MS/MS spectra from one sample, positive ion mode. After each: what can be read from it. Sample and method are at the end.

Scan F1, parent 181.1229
{"mz": [93.0707,95.0500,97.0656,105.0706,119.0862,121.0654,121.1018,123.0810,163.1122,181.1227], "rel": [328,370,277,285,298,267,999,776,537,451], "annotation": ["C7H9+ loss of C4H8O2","C6H7O+ loss of C5H10O","C6H9O+ loss of C5H8O","C8H9+ loss of C3H8O2","C9H11+ loss of C2H6O2","C8H9O+ loss of C3H8O","","","C11H15O+ loss of H2O","C11H17O2+ precursor"]}
-> Composition C11H17O2+; not identified further. Estimated probability 1.00. It comes off at 7.6 min.

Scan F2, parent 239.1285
{"mz": [85.0293,95.0864,107.0863,111.0448,125.0966,137.0965,161.0966,179.1071,221.1174,239.1279], "rel": [999,485,505,759,972,862,534,978,599,677], "annotation": ["C4H5O2+","C7H11+","C8H11+","C6H7O2+","C8H13O+","C9H13O+","C11H13O+ loss of C2H6O3","C11H15O2+ loss of C2H4O2","C13H17O3+ loss of H2O","C13H19O4+ precursor"]}
-> Ion C13H19O4+, likely [M+H]+ of C13H18O4; structure open. Estimated probability 0.96. It comes off at 7.6 min.

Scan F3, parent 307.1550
{"mz": [107.0863,159.1173,173.0966,187.1123,201.1279,229.1227,247.1332,261.1493,289.1451,307.1558], "rel": [508,475,506,577,490,619,607,499,490,999], "annotation": ["C8H11+","C12H15+","C12H13O+","C13H15O+","C14H17O+","C15H17O2+ loss of C2H6O3","C15H19O3+ loss of C2H4O2","C16H21O3+ loss of CH2O2","C17H21O4+ loss of H2O","C17H23O5+ precursor"]}
-> Ion C17H23O5+, likely [M+H]+ of C17H22O5; structure open. Estimated probability 0.78. It comes off at 7.7 min.

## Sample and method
Listed for the study as a whole: Synechococcus, environmental samples
Instrument: Q Exactive
Method: Pos mode, MS2
Title: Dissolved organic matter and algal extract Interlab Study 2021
Keywords: Marine water, Phytoplankton
